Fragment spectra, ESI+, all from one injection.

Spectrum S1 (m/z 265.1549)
81.0449 3
86.0966 5 C5H12N+
115.0452 3
116.0528 2
118.0862 2
120.0809 100 C8H10N+
122.0714 26
123.0792 28
174.1038 2
179.0644 2
191.1301 2
219.1496 4 C13H19N2O+ (loss of CH2O2)
220.0906 14
229.0983 4
237.1172 13
247.1079 10
247.1446 7 C14H19N2O2+ (loss of H2O)
265.1559 21 precursor
Best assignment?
Likely formula C14H20N2O3 ([M+H]+, ion C14H21N2O3+). Class: Carboxylic acids and derivatives. Retention time: 2.6 min.
Chance of each structure for C14H20N2O3 [M+H]+: Phenylalanylvaline, CC(C)C(NC(=O)C(N)Cc1ccccc1)C(=O)O: 0.18; not listed: 0.82

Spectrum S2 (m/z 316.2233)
86.0966 100 C5H12N+
87.0442 5 C4H7O2+
116.0707 6 C5H10NO2+
171.1493 6 C9H19N2O+
173.1285 3
199.1445 2
199.1807 46 C11H23N2O+
203.1393 11 C9H19N2O3+
227.1758 17 C12H23N2O2+ (loss of C3H7NO2)
263.0921 2
281.1025 2
Identity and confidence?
Likely formula C15H29N3O4 ([M+H]+, ion C15H30N3O4+). Class: Polypeptides. Retention time: 2.8 min.
Chance of each structure for C15H29N3O4 [M+H]+: Ile-Ile-Ala, CCC(C)C(N)C(=O)NC(C(=O)NC(C)C(=O)O)C(C)CC: 0.09; Leu-Leu-Ala, CC(C)CC(N)C(=O)NC(CC(C)C)C(=O)NC(C)C(=O)O: 0.06; Ile-Leu-Ala, CCC(C)C(N)C(=O)NC(CC(C)C)C(=O)NC(C)C(=O)O: 0.06; Leu-Ile-Ala, CCC(C)C(NC(=O)C(N)CC(C)C)C(=O)NC(C)C(=O)O: 0.05; not listed: 0.74

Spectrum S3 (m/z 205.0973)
118.0651 8 C8H8N+ (loss of C3H5NO2)
132.0809 4 C9H10N+ (loss of C2H3NO2)
144.0809 12 C10H10N+ (loss of CH3NO2)
146.0601 75 C9H8NO+ (loss of C2H5NO)
159.0918 8 C10H11N2+ (loss of CH2O2)
170.0601 4 C11H8NO+ (loss of H2O + NH3)
188.0707 100 C11H10NO2+ (loss of NH3)
What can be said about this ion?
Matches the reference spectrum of Tryptophan. Formula C11H12N2O2, ion [M+H]+, structure NC(Cc1c[nH]c2ccccc12)C(=O)O. Could also be O=C(O)CNCc1c[nH]c2ccccc12. Belongs to Organoheterocyclic compounds / Indoles and derivatives. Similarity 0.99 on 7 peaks. Retention time: 2.5 min.

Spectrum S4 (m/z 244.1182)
83.0494 15 C5H7O+
85.0286 100 C4H5O2+
91.0542 3
101.0598 6 C5H9O2+
103.0542 4 C8H7+
117.0700 15 C9H9+
119.0857 4 C9H11+
121.0649 3
145.0649 25 C10H9O+ (loss of CH9NO4)
147.0807 6 C10H11O+ (loss of CH7NO4)
149.0600 3
163.0755 58 C10H11O2+ (loss of CH7NO3)
173.0599 16 C11H9O2+ (loss of H9NO3)
185.0810 35 C9H13O4+ (loss of C2H5NO)
191.0704 14 C11H11O3+ (loss of 2 H2O + NH3)
198.1124 5 C10H16NO3+ (loss of CH2O2)
209.0810 9 C11H13O4+ (loss of H2O + NH3)
244.1203 4 precursor
Annotation?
Ion formula C11H18NO5+; adduct and structure open. Retention time: 2.6 min.

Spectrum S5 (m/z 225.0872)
105.0701 2
109.0650 2
119.0856 2
133.0759 5 C8H9N2+ (loss of C2H4O4)
133.1013 5
145.0754 2
147.1169 3
151.1117 4
161.0711 51 C9H9N2O+ (loss of CH2O2 + H2O)
161.0959 2
165.0914 3
179.0820 14 C9H11N2O2+ (loss of CH2O2)
179.1048 3
180.0894 3
189.0664 8 C10H9N2O2+ (loss of 2 H2O)
207.0768 100 C10H11N2O3+ (loss of H2O)
225.0879 77 precursor
What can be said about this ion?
Likely formula C10H12N2O4 ([M+H]+, ion C10H13N2O4+). Retention time: 2.7 min.

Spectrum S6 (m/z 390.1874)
84.0446 55 C4H6NO+
86.0967 35 C5H12N+
102.0551 56 C4H8NO2+
129.0660 5 C5H9N2O2+
130.0500 32 C5H8NO3+
132.1021 41 C6H14NO2+
141.0661 5 C6H9N2O2+
197.1287 59 C10H17N2O2+
241.0811 11
243.1342 100 C11H19N2O4+
259.0931 46 C10H15N2O6+
291.0877 8
309.0973 7
319.1169 5
337.0924 10
337.1295 6
355.1026 10
390.1925 18
Identity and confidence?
Likely formula C16H27N3O8 ([M+H]+, ion C16H28N3O8+). Retention time: 2.6 min.

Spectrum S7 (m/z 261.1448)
84.0446 34 C4H6NO+
86.0603 2 C4H8NO+
86.0966 100 C5H12N+
130.0500 16 C5H8NO3+
132.1020 80 C6H14NO2+
142.0499 4 C6H8NO3+
169.0860 3 C9H13O3+ (loss of C2H8N2O2)
198.1126 21 C10H16NO3+ (loss of CH5NO2)
244.1182 20 C11H18NO5+ (loss of NH3)
261.1457 22 precursor
Best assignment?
Level 2: gamma-Glutamylleucine | C11H20N2O5 | [M+H]+ | CC(C)CC(NC(=O)CCC(N)C(=O)O)C(=O)O Isomers are not excluded. Belongs to Carboxylic acids and derivatives. Retention time: 2.5 min.

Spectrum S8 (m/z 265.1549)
81.0449 4
115.0452 3
116.0529 2
118.0863 3
120.0809 100 C8H10N+
122.0713 30
123.0791 30
174.1028 3
179.0639 2
191.1294 3
219.1496 5 C13H19N2O+ (loss of CH2O2)
220.0906 15
237.1170 16
247.1444 5 C14H19N2O2+ (loss of H2O)
265.1532 14 precursor
Best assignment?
Likely formula C14H20N2O3 ([M+H]+, ion C14H21N2O3+). Class: Carboxylic acids and derivatives. Retention time: 2.8 min.
Chance of each structure for C14H20N2O3 [M+H]+: Phenylalanylvaline, CC(C)C(NC(=O)C(N)Cc1ccccc1)C(=O)O: 0.27; not listed: 0.73

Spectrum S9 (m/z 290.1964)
83.0858 18 C6H11+
85.0286 100 C4H5O2+
97.0646 11 C6H9O+
109.0647 10 C7H9O+
111.0805 19 C7H11O+
129.0913 24 C7H13O2+
138.0549 36 C7H8NO2+
163.0751 12
213.1119 17 C11H17O4+ (loss of C3H11NO)
219.1008 13
231.0850 18
231.1244 12
232.0875 47
237.0755 15
237.1118 17
255.0868 19
255.1222 10
290.1972 54 precursor
What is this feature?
Level 3: CAR 7:0;O | C14H27NO5 | [M+H]+. Retention time: 2.5 min.

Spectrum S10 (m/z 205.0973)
118.0652 9 C8H8N+ (loss of C3H5NO2)
132.0809 4 C9H10N+ (loss of C2H3NO2)
144.0810 13 C10H10N+ (loss of CH3NO2)
146.0602 78 C9H8NO+ (loss of C2H5NO)
159.0919 8 C10H11N2+ (loss of CH2O2)
170.0603 4 C11H8NO+ (loss of H2O + NH3)
188.0708 100 C11H10NO2+ (loss of NH3)
Which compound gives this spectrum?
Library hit: Tryptophan; C11H12N2O2; [M+H]+; NC(Cc1c[nH]c2ccccc12)C(=O)O. Ambiguous: O=C(O)CNCc1c[nH]c2ccccc12 fits too. Compound class: Indoles and derivatives. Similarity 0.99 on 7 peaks. Retention time: 2.4 min.

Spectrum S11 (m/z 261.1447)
84.0446 33 C4H6NO+
86.0966 100 C5H12N+
130.0501 16 C5H8NO3+
132.1021 73 C6H14NO2+
142.0501 3 C6H8NO3+
169.0862 2 C9H13O3+ (loss of C2H8N2O2)
170.1178 3 C9H16NO2+ (loss of C2H5NO3)
198.1127 20 C10H16NO3+ (loss of CH5NO2)
244.1183 17 C11H18NO5+ (loss of NH3)
261.1457 11 precursor
What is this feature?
[M+H]+, C11H20N2O5, CC(C)CC(NC(=O)CCC(N)C(=O)O)C(=O)O, gamma-Glutamylleucine [level 2] Regioisomers cannot be ruled out by MS2. (Carboxylic acids and derivatives). Retention time: 2.4 min.

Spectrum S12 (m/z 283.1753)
87.0443 2 C4H7O2+
89.0598 100 C4H9O2+
123.0795 4
133.0860 48
152.0320 6
154.0841 4
177.1124 8 C8H17O4+
237.1103 2
238.1061 3
239.1489 2 C10H23O6+ (loss of C2H4O)
265.1136 6
266.1027 2
283.1759 13 precursor
What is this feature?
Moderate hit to Hexaethylene glycol, OCCOCCOCCOCCOCCOCCO; C12H26O7 as [M+H]+. The formula is firmer than the structure. Class: Organic oxygen compounds > Organooxygen compounds. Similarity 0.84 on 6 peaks. Retention time: 2.5 min.

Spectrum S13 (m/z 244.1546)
83.0494 16 C5H7O+
85.0286 100 C4H5O2+
91.0544 4
101.0599 6 C5H9O2+
103.0545 4 C8H7+
105.0699 4 C8H9+
117.0700 17 C9H9+
119.0857 4 C9H11+
145.0650 28 C10H9O+ (loss of C2H13NO3)
147.0807 6 C10H11O+ (loss of C2H11NO3)
149.0600 4
163.0756 61 C10H11O2+ (loss of C2H11NO2)
173.0600 15
185.0811 31 C9H13O4+ (loss of C3H9N)
191.0705 16
198.1129 4 C10H16NO3+ (loss of C2H6O)
209.0812 9
244.1548 34 precursor
What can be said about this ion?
[M+H]+ of CAR 5:1, C12H21NO4 (rule-based lipid annotation). The chain is known only by its carbons and double bonds. Retention time: 2.6 min.

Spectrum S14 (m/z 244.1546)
83.0494 33 C5H7O+
84.0446 15 C4H6NO+
85.0286 99 C4H5O2+
86.0967 16 C5H12N+
116.0709 29 C5H10NO2+
123.0446 12 C7H7O2+
130.0501 26 C5H8NO3+
146.1178 14 C7H16NO2+ (loss of C5H6O2)
162.0761 21 C6H12NO4+ (loss of C6H10)
163.0756 17 C10H11O2+ (loss of C2H11NO2)
166.0857 11 C9H12NO2+ (loss of C3H10O2)
185.0812 42 C9H13O4+ (loss of C3H9N)
194.0812 19
209.0809 17
212.0922 24
226.1071 14
227.0918 14
244.1533 100 precursor
What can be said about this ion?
Ion formula C12H22NO4+; adduct and structure open. Retention time: 2.8 min.

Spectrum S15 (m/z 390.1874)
84.0446 73 C4H6NO+
86.0966 51 C5H12N+
102.0551 70 C4H8NO2+
129.0658 13 C5H9N2O2+
130.0500 33 C5H8NO3+
132.1021 70 C6H14NO2+
195.0770 9 C9H11N2O3+
197.1286 67 C10H17N2O2+
198.1125 6 C10H16NO3+
213.0878 10 C9H13N2O4+
225.1242 8 C11H17N2O3+
231.0983 10 C9H15N2O5+
241.0825 22 C10H13N2O5+
243.1343 100 C11H19N2O4+
259.0929 46 C10H15N2O6+
309.0971 6
337.0923 12
355.1028 6
What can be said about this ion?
Likely formula C16H27N3O8 ([M+H]+, ion C16H28N3O8+). Retention time: 2.6 min.

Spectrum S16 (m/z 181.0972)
93.0700 5 C7H9+ (loss of C2H4N2O2)
94.0652 8 C6H8N+ (loss of C3H5NO2)
107.0492 4 C7H7O+ (loss of C2H6N2O)
107.0855 3
108.0809 5 C7H10N+ (loss of C2H3NO2)
120.0808 3
121.0650 4
121.0844 8
121.1011 4
122.0602 100 C7H8NO+ (loss of C2H5NO)
123.0805 8
135.0807 4
136.0759 86 C8H10NO+ (loss of CH3NO)
138.0914 3
153.1024 18 C8H13N2O+ (loss of CO)
154.0863 3
164.0708 49 C9H10NO2+ (loss of NH3)
181.0977 37 precursor
Which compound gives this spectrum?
Ion formula C9H13N2O2+; adduct and structure open. Retention time: 2.8 min.

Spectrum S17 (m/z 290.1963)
83.0859 12 C6H11+
85.0286 100 C4H5O2+
111.0807 15 C7H11O+
129.0910 12 C7H13O2+
131.0818 6
132.1018 10 C6H14NO2+
138.0551 11 C7H8NO2+
144.1020 5 C7H14NO2+
159.0768 9
189.1242 6
209.0817 5
213.1122 33 C11H17O4+ (loss of C3H11NO)
231.1238 5 C11H19O5+ (loss of C3H9N)
232.0882 7
237.0761 6
237.1127 8
255.0865 7
290.1995 78 precursor
Identity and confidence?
CAR 7:0;O, C14H27NO5, [M+H]+; acylcarnitine by its class-specific fragments. Retention time: 2.4 min.

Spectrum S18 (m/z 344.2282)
86.0966 4
87.0443 3
89.0599 100 C4H9O2+ from *CCOCCO
133.0861 71
177.1123 14 C8H17O4+ from *CCOCCOCCOCCO
185.0923 7
213.0874 3
221.1389 2
229.1550 6
239.1492 3
283.1752 4
327.2017 38 C14H31O8+ (loss of NH3)
Annotation?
C14H30O8, seen as [M+NH4]+; assigned to heptaethylene glycol, OCCOCCOCCOCCOCCOCCOCCO. Class: Organooxygen compounds. Retention time: 2.8 min.
Chance of each structure for C14H30O8 [M+NH4]+: heptaethylene glycol, OCCOCCOCCOCCOCCOCCOCCO: 0.95; not listed: 0.05

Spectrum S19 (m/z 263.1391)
95.0492 3 C6H7O+
95.0854 3 C7H11+
97.0650 17 C6H9O+
101.0593 2 C5H9O2+
104.0528 8
105.0701 2
107.0855 3 C8H11+
115.0755 47 C6H11O2+
116.0708 30 C5H10NO2+
120.0809 29 C8H10N+
122.1048 2
123.0803 2
166.0861 5 C9H12NO2+ (loss of C5H7NO)
201.1022 2 C12H13N2O+ (loss of C2H6O2)
217.1339 4 C13H17N2O+ (loss of CH2O2)
245.0899 4
245.1295 12 C14H17N2O2+ (loss of H2O)
263.1394 100 precursor
What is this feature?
Ion formula C14H19N2O3+; adduct and structure open. Class: Carboxylic acids and derivatives. Retention time: 2.7 min.

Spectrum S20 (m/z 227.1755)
83.0858 4
86.0965 2
93.0699 2
97.0649 4
100.1122 100 C6H14N+
109.0650 4
121.1012 4
123.0805 3
149.0962 4 C10H13O+ (loss of C2H10N2O)
151.0753 3
167.0706 2
167.1070 3
191.1065 2
209.0810 3
209.1651 32 C12H21N2O+ (loss of H2O)
227.1757 48 precursor
What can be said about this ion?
Ion formula C12H23N2O2+; adduct and structure open. Retention time: 2.8 min.

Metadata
Source: Pseudo-nitzschia cuspidata
Mass spectrometer: Q Exactive
Treatment: jasmonic acid
Method: Q Exactive
Title: 220420 PcuspJA EnvMetabOrbi
Tags: Ocean
